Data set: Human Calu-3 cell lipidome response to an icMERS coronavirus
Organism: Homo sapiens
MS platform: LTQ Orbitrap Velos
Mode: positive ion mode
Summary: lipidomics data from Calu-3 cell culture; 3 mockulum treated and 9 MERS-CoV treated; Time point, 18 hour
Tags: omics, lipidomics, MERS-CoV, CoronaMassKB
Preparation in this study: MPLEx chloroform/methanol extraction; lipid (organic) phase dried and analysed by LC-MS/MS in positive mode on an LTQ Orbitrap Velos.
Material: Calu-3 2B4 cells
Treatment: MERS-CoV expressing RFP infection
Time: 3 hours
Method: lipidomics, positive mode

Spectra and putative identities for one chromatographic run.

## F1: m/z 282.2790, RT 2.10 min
(282.2790 100%)(precursor) (247.2420 35%)(C18H31+ (H2O + NH3 lost)) (265.2524 31%)(C18H33O+ (NH3 lost)) (97.1008 13%)(C7H13+ (C11H23NO lost)) (135.1168 10%)(C10H15+ (C8H21NO lost)) (114.0911 10%)(C6H12NO+ (C12H24 lost))
(149.1323 10%)(C11H17+ (C7H19NO lost)) (111.1166 9%)(C8H15+ (C10H21NO lost)) (128.1068 8%)(C7H14NO+ (C11H22 lost)) (95.0851 7%)(C7H11+ (C11H25NO lost)) (109.1009 7%)(C8H13+ (C10H23NO lost)) (121.1011 7%)(C9H13+ (C9H23NO lost))
(163.1480 6%) (100.0754 6%)(C5H10NO+ (C13H26 lost))
ID: C18H35NO, seen as [M+H]+: FA 18:1 amide.

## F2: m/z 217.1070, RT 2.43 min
(217.1071 100%)(precursor) (155.0702 40%)(C8H11O3+ (C2H6O2 lost)) (173.0807 25%)(C8H13O4+ (C2H4O lost)) (111.0438 11%)(C6H7O2+ (C4H10O3 lost)) (199.0962 5%)(C10H15O4+ (H2O lost)) (161.2003 2%)
(101.0071 2%) (138.1794 2%) (132.1208 2%) (133.1216 2%)(C7H17O2+ (C3O3 lost))
ID: Formula only (level 4): C10H16O5, [M+H]+.

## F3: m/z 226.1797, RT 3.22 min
(226.1800 100%)(precursor) (208.1695 61%)(C13H22NO+ (H2O lost)) (180.1747 52%)(C12H22N+ (CH2O2 lost)) (163.1480 30%)(C12H19+ (CH5NO2 lost)) (198.1851 22%)(C12H24NO+ (CO lost)) (181.1586 17%)(C12H21O+ (CH3NO lost))
(173.1324 8%)(C13H17+ (2 H2O + NH3 lost)) (209.1532 7%)(C13H21O2+ (NH3 lost)) (209.1172 7%) (121.1011 6%)(C9H13+ (C4H11NO2 lost)) (95.0852 6%)(C7H11+ (C6H13NO2 lost)) (107.0853 6%)(C8H11+ (C5H13NO2 lost))
(97.1009 4%)(C7H13+ (C6H11NO2 lost)) (114.0911 3%)(C6H12NO+ (C7H12O lost))
ID: Ion formula C13H24NO2+; adduct and structure open. Estimated probability 1.00.

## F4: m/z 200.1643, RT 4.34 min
(200.1644 100%)(precursor) (183.1379 80%)(C11H19O2+ (NH3 lost)) (137.1324 28%)(C10H17+ (CH5NO2 lost)) (147.1167 27%)(C11H15+ (2 H2O + NH3 lost)) (165.1275 18%)(C11H17O+ (H2O + NH3 lost)) (182.1539 13%)(C11H20NO+ (H2O lost))
(95.0852 12%)(C7H11+ (C4H11NO2 lost)) (123.1166 8%)(C9H15+ (C2H7NO2 lost)) (155.1430 8%)(C10H19O+ (CH3NO lost)) (168.1380 5%)(C10H18NO+ (CH4O lost)) (121.1009 5%)(C9H13+ (C2H9NO2 lost)) (107.0851 5%)(C8H11+ (C3H11NO2 lost))
(151.1116 4%)(C10H15O+ (CH7NO lost)) (133.1011 3%)
ID: Ion formula C11H22NO2+; adduct and structure open. Estimated probability 0.97.

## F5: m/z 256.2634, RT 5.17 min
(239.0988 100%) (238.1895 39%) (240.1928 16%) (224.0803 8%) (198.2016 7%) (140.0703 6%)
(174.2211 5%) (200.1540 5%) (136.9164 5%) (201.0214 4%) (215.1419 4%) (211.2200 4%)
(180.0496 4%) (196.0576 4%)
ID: Unassigned.

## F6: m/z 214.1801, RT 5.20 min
(197.1532 100%)(C12H21O2+ (NH3 lost)) (214.1794 81%)(precursor) (95.0851 48%)(C7H11+ (C5H13NO2 lost)) (161.1321 43%)(C12H17+ (2 H2O + NH3 lost)) (151.1479 37%)(C11H19+ (CH5NO2 lost)) (179.1432 22%)(C12H19O+ (H2O + NH3 lost))
(141.0002 20%) (109.1008 18%)(C8H13+ (C4H11NO2 lost)) (158.0273 17%) (196.1697 16%)(C12H22NO+ (H2O lost)) (169.1582 14%)(C11H21O+ (CH3NO lost)) (121.1013 11%)(C9H13+ (C3H11NO2 lost))
(187.0749 11%) (97.0639 8%)(C6H9O+ (C6H15NO lost))
ID: Ion formula C12H24NO2+; adduct and structure open. Estimated probability 0.99.

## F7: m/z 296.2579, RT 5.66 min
(279.2316 100%)(C18H31O2+ (NH3 lost)) (261.2211 36%)(C18H29O+ (H2O + NH3 lost)) (95.0852 28%)(C7H11+) (109.1009 27%)(C8H13+ (C10H21NO2 lost)) (243.2100 17%)(C18H27+ (2 H2O + NH3 lost)) (135.1167 15%)(C10H15+ (C8H19NO2 lost))
(153.1275 15%)(C10H17O+ (C8H17NO lost)) (121.1009 15%)(C9H13+ (C9H21NO2 lost)) (251.2367 14%)(C17H31O+ (CH3NO lost)) (149.1326 13%)(C11H17+ (C7H17NO2 lost)) (296.2578 13%)(precursor) (123.1163 12%)(C9H15+ (C9H19NO2 lost))
(161.1326 11%)(C12H17+ (C6H17NO2 lost)) (233.2263 10%)(C17H29+ (CH5NO2 lost))
ID: Ion formula C18H34NO2+; adduct and structure open. Estimated probability 1.00.

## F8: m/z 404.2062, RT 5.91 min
(91.0537 100%)(C7H7+) (147.0650 54%)(C6H11O4+) (129.0543 19%)(C6H9O3+) (107.0489 17%)(C7H7O+) (359.1454 13%) (105.0332 11%)(C7H5O+)
(404.2116 9%) (111.0435 8%)(C6H7O2+) (253.1078 8%)(C13H17O5+ (C9H13NO lost)) (251.0932 5%) (353.6730 4%) (155.9352 4%)
(150.9233 4%) (250.1442 4%)
ID: Ion formula C22H30NO6+; adduct and structure open. Estimated probability 0.94.

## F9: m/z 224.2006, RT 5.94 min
(224.2005 100%)(precursor) (189.1636 53%)(C14H21+ (H2O + NH3 lost)) (207.1741 52%)(C14H23O+ (NH3 lost)) (109.1008 17%)(C8H13+ (C6H13NO lost)) (165.1633 12%)(C12H21+ (C2H5NO lost)) (123.1167 11%)(C9H15+ (C5H11NO lost))
(95.0851 9%)(C7H11+ (C7H15NO lost)) (133.1013 8%) (165.0549 7%) (166.9569 7%) (147.1163 6%)(C11H15+ (C3H11NO lost)) (114.0911 5%)(C6H12NO+ (C8H14 lost))
(121.1010 5%)(C9H13+ (C5H13NO lost)) (184.8891 5%)
ID: Ion formula C14H26NO+; adduct and structure open. Estimated probability 0.99.

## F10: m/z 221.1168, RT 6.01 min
(99.0437 100%)(C5H7O2+ (C8H10O lost)) (221.1170 25%)(precursor) (175.1116 10%)(C12H15O+ (CH2O2 lost)) (203.1066 9%)(C13H15O2+ (H2O lost)) (147.0802 3%) (203.1433 3%)
(179.1065 3%) (161.0959 2%) (175.0751 2%)
ID: Ion formula C13H17O3+; adduct and structure open. Estimated probability 1.00.

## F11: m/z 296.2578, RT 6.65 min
(279.2316 100%)(C18H31O2+ (NH3 lost)) (261.2212 31%)(C18H29O+ (H2O + NH3 lost)) (233.2264 25%)(C17H29+ (CH5NO2 lost)) (109.1010 21%)(C8H13+ (C10H21NO2 lost)) (135.1168 21%)(C10H15+ (C8H19NO2 lost)) (296.2574 20%)(precursor)
(95.0852 19%)(C7H11+) (243.2106 16%)(C18H27+ (2 H2O + NH3 lost)) (121.1010 15%)(C9H13+ (C9H21NO2 lost)) (127.1117 13%)(C8H15O+ (C10H19NO lost)) (153.1273 12%)(C10H17O+ (C8H17NO lost)) (149.1324 12%)(C11H17+ (C7H17NO2 lost))
(123.1167 12%)(C9H15+ (C9H19NO2 lost)) (167.1430 11%)(C11H19O+ (C7H15NO lost))
ID: Ion formula C18H34NO2+; adduct and structure open. Estimated probability 1.00.

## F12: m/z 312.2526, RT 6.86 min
(294.2411 100%)(C18H32NO2+ (H2O lost)) (295.2066 20%) (277.2665 6%) (241.1307 4%) (172.1236 4%) (276.2878 3%)
ID: Ion formula C18H34NO3+; adduct and structure open. This ion alone may not settle the call. Estimated probability 0.92.

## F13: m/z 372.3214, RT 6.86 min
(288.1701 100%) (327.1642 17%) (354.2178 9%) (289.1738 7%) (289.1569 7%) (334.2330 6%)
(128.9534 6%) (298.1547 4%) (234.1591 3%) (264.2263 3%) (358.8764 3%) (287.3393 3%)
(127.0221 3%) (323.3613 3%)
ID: Not annotated.

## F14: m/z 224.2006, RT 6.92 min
(224.2007 100%)(precursor) (189.1637 55%)(C14H21+ (H2O + NH3 lost)) (207.1742 55%)(C14H23O+ (NH3 lost)) (109.1009 14%)(C8H13+ (C6H13NO lost)) (165.1635 13%)(C12H21+ (C2H5NO lost)) (123.1166 12%)(C9H15+ (C5H11NO lost))
(95.0852 10%)(C7H11+ (C7H15NO lost)) (133.1012 8%) (208.0321 5%) (147.1168 5%)(C11H15+ (C3H11NO lost)) (119.0853 5%)(C9H11+ (C5H15NO lost)) (114.0911 5%)(C6H12NO+ (C8H14 lost))
(163.1479 5%)(C12H19+ (C2H7NO lost)) (128.1068 4%)(C7H14NO+ (C7H12 lost))
ID: Ion formula C14H26NO+; adduct and structure open. Estimated probability 0.99.

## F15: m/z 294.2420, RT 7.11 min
(277.2159 100%)(C18H29O2+ (NH3 lost)) (294.2420 45%)(precursor) (259.2055 9%)(C18H27O+ (H2O + NH3 lost)) (179.1428 8%)(C12H19O+ (C6H13NO lost)) (165.1271 7%)(C11H17O+ (C7H15NO lost)) (170.1174 6%)(C9H16NO2+ (C9H16 lost))
(151.1116 4%) (249.2209 4%) (135.1166 3%) (147.1166 3%) (241.1946 3%) (125.0958 3%)
(276.2314 3%) (121.1008 3%)
ID: Ion formula C18H32NO2+; adduct and structure open. Estimated probability 1.00.

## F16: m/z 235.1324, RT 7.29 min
(113.0595 100%)(C6H9O2+ (C8H10O lost)) (128.9534 17%) (179.1066 17%)(C11H15O2+ (C3H4O lost)) (167.0703 16%)(C9H11O3+ (C5H8 lost)) (149.0597 13%)(C9H9O2+ (C5H10O lost)) (95.0488 11%)(C6H7O+ (C8H12O2 lost))
(207.0803 7%) (235.1338 7%)(precursor) (135.0802 6%)(C9H11O+ (C5H8O2 lost)) (217.1223 6%)(C14H17O2+ (H2O lost)) (175.1118 5%)(C12H15O+ (C2H4O2 lost)) (161.0961 5%)(C11H13O+ (C3H6O2 lost))
(189.1272 5%)(C13H17O+ (CH2O2 lost)) (107.0489 3%)
ID: Ion formula C14H19O3+; adduct and structure open. Estimated probability 0.99.

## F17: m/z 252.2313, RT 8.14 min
(252.2317 100%)(precursor) (235.2053 54%)(C16H27O+ (NH3 lost)) (217.1948 42%)(C16H25+ (H2O + NH3 lost)) (95.0851 7%)(C7H11+ (C9H19NO lost)) (151.1479 7%)(C11H19+ (C5H11NO lost)) (137.1322 6%)(C10H17+ (C6H13NO lost))
(123.1166 5%)(C9H15+ (C7H15NO lost)) (135.1166 5%)(C10H15+ (C6H15NO lost)) (133.1011 5%)(C10H13+ (C6H17NO lost)) (109.1008 5%)(C8H13+ (C8H17NO lost)) (161.1320 4%) (193.1948 4%)(C14H25+ (C2H5NO lost))
(147.1165 4%) (121.1009 4%)(C9H13+ (C7H17NO lost))
ID: Ion formula C16H30NO+; adduct and structure open. Estimated probability 0.98.

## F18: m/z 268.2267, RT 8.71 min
(251.2001 100%)(C16H27O2+ (NH3 lost)) (268.2267 30%)(precursor) (233.1896 25%)(C16H25O+ (H2O + NH3 lost)) (99.0800 24%)(C6H11O+ (C10H19NO lost)) (135.1167 23%)(C10H15+ (C6H15NO2 lost)) (153.1272 18%)(C10H17O+ (C6H13NO lost))
(141.0909 16%)(C8H13O2+ (C8H17N lost)) (119.0852 15%)(C9H11+ (C7H19NO2 lost)) (136.0616 14%) (215.1790 14%)(C16H23+ (2 H2O + NH3 lost)) (95.0851 12%)(C7H11+ (C9H19NO2 lost)) (109.1008 12%)(C8H13+ (C8H17NO2 lost))
(128.9533 9%) (167.1429 9%)(C11H19O+ (C5H11NO lost))
ID: Ion formula C16H30NO2+; adduct and structure open. Estimated probability 0.99.

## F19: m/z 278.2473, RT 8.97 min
(278.2484 100%)(precursor) (261.2218 56%)(C18H29O+ (NH3 lost)) (243.2108 29%)(C18H27+ (H2O + NH3 lost)) (109.1010 8%)(C8H13+ (C10H19NO lost)) (163.1482 8%)(C12H19+ (C6H13NO lost)) (95.0852 7%)(C7H11+ (C11H21NO lost))
(149.1323 6%)(C11H17+ (C7H15NO lost)) (123.1167 6%)(C9H15+ (C9H17NO lost)) (177.1640 6%)(C13H21+ (C5H11NO lost)) (137.1323 5%)(C10H17+ (C8H15NO lost)) (135.1168 5%)(C10H15+ (C8H17NO lost)) (187.1480 4%)
(161.1320 4%)(C12H17+ (C6H15NO lost)) (121.1009 4%)(C9H13+ (C9H19NO lost))
ID: Ion formula C18H32NO+; adduct and structure open. Estimated probability 0.98.

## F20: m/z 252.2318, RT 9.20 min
(252.2320 100%)(precursor) (235.2054 66%)(C16H27O+ (NH3 lost)) (217.1951 59%)(C16H25+ (H2O + NH3 lost)) (220.1120 13%) (95.0852 13%)(C7H11+ (C9H19NO lost)) (109.1010 10%)(C8H13+ (C8H17NO lost))
(137.1324 10%)(C10H17+ (C6H13NO lost)) (123.1167 9%)(C9H15+ (C7H15NO lost)) (151.1481 9%)(C11H19+ (C5H11NO lost)) (133.1012 8%)(C10H13+ (C6H17NO lost)) (161.1325 8%) (193.1951 8%)(C14H25+ (C2H5NO lost))
(135.1168 7%)(C10H15+ (C6H15NO lost)) (147.1168 7%)
ID: Ion formula C16H30NO+; adduct and structure open. Likely class: Fatty Acyls. Estimated probability 0.98.

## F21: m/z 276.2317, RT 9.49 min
(276.2318 100%)(precursor) (259.2056 72%)(C18H27O+ (NH3 lost)) (241.1949 25%)(C18H25+ (H2O + NH3 lost)) (135.1168 24%)(C10H15+ (C8H15NO lost)) (161.1324 24%)(C12H17+ (C6H13NO lost)) (149.1324 21%)(C11H17+ (C7H13NO lost))
(147.1168 17%)(C11H15+ (C7H15NO lost)) (175.1480 17%)(C13H19+ (C5H11NO lost)) (121.1011 13%)(C9H13+ (C9H17NO lost)) (163.1480 9%)(C12H19+ (C6H11NO lost)) (133.1012 8%)(C10H13+ (C8H17NO lost)) (231.2107 7%)(C17H27+ (CH3NO lost))
(159.1167 6%)(C12H15+ (C6H15NO lost)) (217.1950 6%)(C16H25+ (C2H5NO lost))
ID: Ion formula C18H30NO+; adduct and structure open. Estimated probability 0.98.

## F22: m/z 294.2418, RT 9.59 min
(277.2161 100%)(C18H29O2+ (NH3 lost)) (294.2423 54%)(precursor) (179.1429 30%)(C12H19O+ (C6H13NO lost)) (259.2054 10%)(C18H27O+ (H2O + NH3 lost)) (249.2214 5%)(C17H29O+ (CH3NO lost)) (151.1117 4%)(C10H15O+ (C8H17NO lost))
(127.1115 3%) (241.1947 3%) (133.1011 3%) (276.2322 3%) (135.1169 3%) (121.1010 3%)
(231.2112 2%) (193.1593 2%)
ID: Ion formula C18H32NO2+; adduct and structure open. Estimated probability 1.00.

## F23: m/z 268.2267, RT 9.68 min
(251.2004 100%)(C16H27O2+ (NH3 lost)) (113.0959 45%)(C7H13O+ (C9H17NO lost)) (268.2271 37%)(precursor) (121.1010 35%)(C9H13+ (C7H17NO2 lost)) (233.1898 35%)(C16H25O+ (H2O + NH3 lost)) (205.1952 30%)(C15H25+ (CH5NO2 lost))
(125.0960 19%)(C8H13O+ (C8H17NO lost)) (215.1794 17%)(C16H23+ (2 H2O + NH3 lost)) (223.2056 14%)(C15H27O+ (CH3NO lost)) (95.0852 14%)(C7H11+ (C9H19NO2 lost)) (135.1168 14%)(C10H15+ (C6H15NO2 lost)) (109.1009 14%)(C8H13+ (C8H17NO2 lost))
(155.1066 14%)(C9H15O2+ (C7H15N lost)) (139.1116 12%)(C9H15O+ (C7H15NO lost))
ID: Ion formula C16H30NO2+; adduct and structure open. Estimated probability 0.98.

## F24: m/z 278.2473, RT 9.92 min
(278.2475 100%)(precursor) (261.2212 87%)(C18H29O+ (NH3 lost)) (243.2105 40%)(C18H27+ (H2O + NH3 lost)) (163.1480 13%)(C12H19+ (C6H13NO lost)) (109.1009 13%)(C8H13+ (C10H19NO lost)) (95.0851 13%)(C7H11+ (C11H21NO lost))
(149.1323 11%)(C11H17+ (C7H15NO lost)) (123.1166 11%)(C9H15+ (C9H17NO lost)) (177.1637 10%)(C13H21+ (C5H11NO lost)) (137.1322 8%)(C10H17+ (C8H15NO lost)) (135.1167 8%)(C10H15+ (C8H17NO lost)) (121.1010 8%)(C9H13+ (C9H19NO lost))
(173.1322 7%) (147.1167 5%)(C11H15+ (C7H17NO lost))
ID: Ion formula C18H32NO+; adduct and structure open. Estimated probability 0.98.

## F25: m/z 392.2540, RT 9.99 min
(308.1962 100%)(C16H26N3O3+ (C5H8O lost)) (374.2429 50%)(C21H32N3O3+ (H2O lost)) (392.2535 48%)(precursor) (207.1125 2%)
ID: Likely formula C21H33N3O4 ([M+H]+, ion C21H34N3O4+). Likely class: Benzene and substituted derivatives. Estimated probability 0.99.
Structure candidates for C21H33N3O4 [M+H]+, most likely first: CC(C)(C)C(=O)Nc1cc(NC(=O)C(C)(C)C)c(O)c(NC(=O)C(C)(C)C)c1 (in silico), p=0.04 | CC(C)CC(=O)Nc1cc(NC(=O)CC(C)C)c(O)c(NC(=O)CC(C)C)c1 (in silico), p=0.04 | CCCCC(=O)Nc1cc(NC(=O)CCCC)c(O)c(NC(=O)CCCC)c1 (in silico), p=0.03 | something else, p=0.89

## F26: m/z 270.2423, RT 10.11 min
(253.2158 100%)(C16H29O2+ (NH3 lost)) (270.2425 64%)(precursor) (217.1949 43%)(C16H25+ (2 H2O + NH3 lost)) (225.2210 42%)(C15H29O+ (CH3NO lost)) (235.2055 30%)(C16H27O+ (H2O + NH3 lost)) (97.1008 23%)(C7H13+ (C9H19NO2 lost))
(207.2105 20%)(C15H27+ (CH5NO2 lost)) (121.1009 17%)(C9H13+ (C7H19NO2 lost)) (109.1009 17%)(C8H13+ (C8H19NO2 lost)) (111.1165 16%)(C8H15+ (C8H17NO2 lost)) (95.0851 16%)(C7H11+ (C9H21NO2 lost)) (137.1323 13%)(C10H17+ (C6H15NO2 lost))
(123.1166 13%)(C9H15+ (C7H17NO2 lost)) (99.0801 12%)(C6H11O+ (C10H21NO lost))
ID: Ion formula C16H32NO2+; adduct and structure open. Estimated probability 0.99.

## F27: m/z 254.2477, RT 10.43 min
(254.2475 100%)(precursor) (219.2107 25%)(C16H27+ (H2O + NH3 lost)) (237.2213 24%)(C16H29O+ (NH3 lost)) (114.0912 6%)(C6H12NO+ (C10H20 lost)) (97.1008 5%)(C7H13+ (C9H19NO lost)) (149.1323 5%)
(135.1167 5%)(C10H15+ (C6H17NO lost)) (128.1069 5%)(C7H14NO+ (C9H18 lost)) (163.1481 4%) (95.0852 3%)(C7H11+ (C9H21NO lost)) (109.1009 3%)(C8H13+ (C8H19NO lost)) (123.1167 3%)(C9H15+ (C7H17NO lost))
(100.0755 3%)(C5H10NO+ (C11H22 lost)) (121.1010 3%)(C9H13+ (C7H19NO lost))
ID: Likely formula C16H31NO ([M+H]+, ion C16H32NO+). Estimated probability 0.91.

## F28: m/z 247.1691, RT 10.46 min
(247.1686 100%)(precursor) (191.1066 58%)(C12H15O2+ (C4H8 lost)) (149.0598 27%)(C9H9O2+ (C7H14 lost)) (149.0958 25%)(C10H13O+ (C6H10O lost)) (206.9767 19%) (177.0905 18%)(C11H13O2+ (C5H10 lost))
(163.1115 16%)(C11H15O+ (C5H8O lost)) (229.1588 15%)(C16H21O+ (H2O lost)) (149.1322 14%)(C11H17+ (C5H6O2 lost)) (135.1171 14%)(C10H15+ (C6H8O2 lost)) (135.0802 13%)(C9H11O+ (C7H12O lost)) (121.1009 11%)(C9H13+ (C7H10O2 lost))
(151.0753 9%)(C9H11O2+ (C7H12 lost)) (173.0960 9%)(C12H13O+ (C4H10O lost))
ID: Ion formula C16H23O2+; adduct and structure open. Estimated probability 1.00.

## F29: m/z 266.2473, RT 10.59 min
(266.2471 100%)(precursor) (249.2209 71%)(C17H29O+ (NH3 lost)) (231.2104 59%)(C17H27+ (H2O + NH3 lost)) (224.9785 30%) (109.1008 14%)(C8H13+ (C9H19NO lost)) (95.0851 13%)(C7H11+ (C10H21NO lost))
(223.9779 12%) (151.1479 10%)(C11H19+ (C6H13NO lost)) (135.1165 9%)(C10H15+ (C7H17NO lost)) (149.1322 9%)(C11H17+ (C6H15NO lost)) (165.1636 9%)(C12H21+ (C5H11NO lost)) (161.1325 8%)
(123.1165 8%)(C9H15+ (C8H17NO lost)) (137.1322 8%)(C10H17+ (C7H15NO lost))
ID: Ion formula C17H32NO+; adduct and structure open. Estimated probability 0.96.

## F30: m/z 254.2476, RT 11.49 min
(254.2475 100%)(precursor) (219.2107 36%)(C16H27+ (H2O + NH3 lost)) (237.2213 31%)(C16H29O+ (NH3 lost)) (135.1167 10%)(C10H15+ (C6H17NO lost)) (97.1008 10%)(C7H13+ (C9H19NO lost)) (149.1324 10%)
(114.0911 9%)(C6H12NO+ (C10H20 lost)) (128.1068 8%)(C7H14NO+ (C9H18 lost)) (121.1009 6%)(C9H13+ (C7H19NO lost)) (123.1167 6%)(C9H15+ (C7H17NO lost)) (163.1479 6%) (109.1008 6%)(C8H13+ (C8H19NO lost))
(142.1225 6%)(C8H16NO+ (C8H16 lost)) (100.0753 6%)(C5H10NO+ (C11H22 lost))
ID: Likely formula C16H31NO ([M+H]+, ion C16H32NO+). Likely class: Fatty Acyls. Estimated probability 0.91.

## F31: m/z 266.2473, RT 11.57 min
(266.2476 100%)(precursor) (249.2213 61%)(C17H29O+ (NH3 lost)) (231.2106 45%)(C17H27+ (H2O + NH3 lost)) (95.0852 8%)(C7H11+ (C10H21NO lost)) (224.9789 7%) (151.1480 7%)(C11H19+ (C6H13NO lost))
(109.1010 7%)(C8H13+ (C9H19NO lost)) (165.1637 6%)(C12H21+ (C5H11NO lost)) (149.1324 5%)(C11H17+ (C6H15NO lost)) (137.1324 5%)(C10H17+ (C7H15NO lost)) (123.1168 5%)(C9H15+ (C8H17NO lost)) (135.1168 5%)(C10H15+ (C7H17NO lost))
(161.1324 5%) (133.1011 5%)(C10H13+ (C7H19NO lost))
ID: Ion formula C17H32NO+; adduct and structure open. Estimated probability 0.96.

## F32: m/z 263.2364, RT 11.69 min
(263.2369 100%)(precursor) (245.2266 15%)(C18H29+ (H2O lost)) (109.1010 6%)(C8H13+ (C10H18O lost)) (95.0852 6%)(C7H11+ (C11H20O lost)) (123.1168 4%)(C9H15+ (C9H16O lost)) (137.1324 3%)(C10H17+ (C8H14O lost))
(121.1011 2%)(C9H13+ (C9H18O lost)) (163.1481 2%)(C12H19+ (C6H12O lost)) (149.1325 2%)(C11H17+ (C7H14O lost)) (135.1168 2%)(C10H15+ (C8H16O lost)) (161.1325 2%)(C12H17+ (C6H14O lost)) (147.1169 2%)(C11H15+ (C7H16O lost))
(165.1636 2%)(C12H21+ (C6H10O lost)) (175.1480 2%)(C13H19+ (C5H12O lost))
ID: Ion formula C18H31O+; adduct and structure open. Likely class: Fatty Acyls. Estimated probability 1.00.

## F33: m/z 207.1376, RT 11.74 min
(207.1377 100%)(precursor) (129.0697 30%)(C10H9+ (C3H10O2 lost)) (164.9298 9%) (91.0538 6%)(C7H7+ (C6H12O2 lost)) (179.1064 5%)(C11H15O2+ (C2H4 lost)) (189.1639 5%)
(165.1138 4%) (151.0749 3%)(C9H11O2+ (C4H8 lost)) (178.0774 3%) (179.0851 2%) (123.1166 2%)(C9H15+ (C4H4O2 lost)) (109.1004 2%)(C8H13+ (C5H6O2 lost))
(147.1168 1%)(C11H15+ (C2H4O2 lost)) (161.0972 1%)
ID: Ion formula C13H19O2+; adduct and structure open. Estimated probability 0.99.
